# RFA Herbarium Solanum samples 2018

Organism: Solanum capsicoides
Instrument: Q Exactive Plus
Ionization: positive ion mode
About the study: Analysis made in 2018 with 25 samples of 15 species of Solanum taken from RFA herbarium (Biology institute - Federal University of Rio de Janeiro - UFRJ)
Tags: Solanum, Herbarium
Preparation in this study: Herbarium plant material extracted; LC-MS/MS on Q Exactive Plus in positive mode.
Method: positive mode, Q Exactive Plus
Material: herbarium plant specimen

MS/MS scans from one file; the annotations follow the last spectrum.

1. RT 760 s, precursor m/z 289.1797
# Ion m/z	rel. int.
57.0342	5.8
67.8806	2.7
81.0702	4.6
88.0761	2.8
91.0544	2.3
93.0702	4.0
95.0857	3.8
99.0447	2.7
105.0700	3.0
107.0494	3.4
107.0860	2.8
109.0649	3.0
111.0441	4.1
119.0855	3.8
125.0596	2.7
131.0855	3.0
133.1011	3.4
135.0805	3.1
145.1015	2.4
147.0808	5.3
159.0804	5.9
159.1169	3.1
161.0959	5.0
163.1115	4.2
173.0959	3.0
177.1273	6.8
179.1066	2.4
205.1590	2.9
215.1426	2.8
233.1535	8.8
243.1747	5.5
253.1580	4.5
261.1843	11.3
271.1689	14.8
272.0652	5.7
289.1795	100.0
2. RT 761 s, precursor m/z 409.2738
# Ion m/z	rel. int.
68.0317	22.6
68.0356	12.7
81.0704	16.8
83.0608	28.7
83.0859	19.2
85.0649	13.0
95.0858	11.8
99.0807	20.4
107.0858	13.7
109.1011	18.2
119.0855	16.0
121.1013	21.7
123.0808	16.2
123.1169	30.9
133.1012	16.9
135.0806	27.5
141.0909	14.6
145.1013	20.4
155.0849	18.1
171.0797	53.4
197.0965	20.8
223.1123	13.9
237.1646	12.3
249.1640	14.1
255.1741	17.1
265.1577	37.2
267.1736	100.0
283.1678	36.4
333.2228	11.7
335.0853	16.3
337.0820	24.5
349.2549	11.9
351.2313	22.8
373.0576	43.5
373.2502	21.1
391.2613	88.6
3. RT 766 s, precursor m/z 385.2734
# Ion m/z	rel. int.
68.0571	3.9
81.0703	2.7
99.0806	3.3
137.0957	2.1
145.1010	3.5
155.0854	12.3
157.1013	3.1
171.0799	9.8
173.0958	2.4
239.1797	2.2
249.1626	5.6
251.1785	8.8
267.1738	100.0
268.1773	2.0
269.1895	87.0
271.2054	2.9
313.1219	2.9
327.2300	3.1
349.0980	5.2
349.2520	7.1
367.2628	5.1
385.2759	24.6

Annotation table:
1 (289.1797): Ion formula C18H25O3+; adduct and structure open.
Peak formulas, by exact mass: 57.0342 C3H5O+; 81.0702 C6H9+; 91.0544 C7H7+; 93.0702 C7H9+; 95.0857 C7H11+; 99.0447 C5H7O2+; 105.0700 C8H9+; 107.0494 C7H7O+; 107.0860 C8H11+; 109.0649 C7H9O+; 111.0441 C6H7O2+; 119.0855 C9H11+; 125.0596 C7H9O2+; 131.0855 C10H11+; 133.1011 C10H13+; 135.0805 C9H11O+; 145.1015 C11H13+; 147.0808 C10H11O+; 159.0804 C11H11O+; 159.1169 C12H15+; 161.0959 C11H13O+; 163.1115 C11H15O+; 173.0959 C12H13O+; 177.1273 C12H17O+; 179.1066 C11H15O2+; 205.1590 C14H21O+ (loss of C4H4O2); 215.1426 C15H19O+ (loss of C3H6O2); 233.1535 C15H21O2+ (loss of C3H4O); 243.1747 C17H23O+ (loss of CH2O2); 253.1580 C18H21O+ (loss of 2 H2O); 261.1843 C17H25O2+ (loss of CO); 271.1689 C18H23O2+ (loss of H2O); 289.1795 C18H25O3+ precursor
2 (409.2738): Ion formula C27H37O3+; adduct and structure open.
Peak formulas, by exact mass: 81.0704 C6H9+; 83.0859 C6H11+; 85.0649 C5H9O+; 95.0858 C7H11+; 99.0807 C6H11O+; 107.0858 C8H11+; 109.1011 C8H13+; 119.0855 C9H11+; 123.0808 C8H11O+; 123.1169 C9H15+; 133.1012 C10H13+; 135.0806 C9H11O+; 141.0909 C8H13O2+; 145.1013 C11H13+; 155.0849 C12H11+; 171.0797 C12H11O+; 197.0965 C14H13O+; 223.1123 C16H15O+; 237.1646 C18H21+; 249.1640 C19H21+; 255.1741 C18H23O+; 265.1577 C19H21O+; 267.1736 C19H23O+; 351.2313 C24H31O2+ (loss of C3H6O)
3 (385.2734): Ion formula C25H37O3+; adduct and structure open.
Peak formulas, by exact mass: 155.0854 C12H11+; 171.0799 C12H11O+; 251.1785 C19H23+; 267.1738 C19H23O+; 269.1895 C19H25O+; 349.2520 C25H33O+ (loss of 2 H2O); 367.2628 C25H35O2+ (loss of H2O); 385.2759 C25H37O3+ precursor
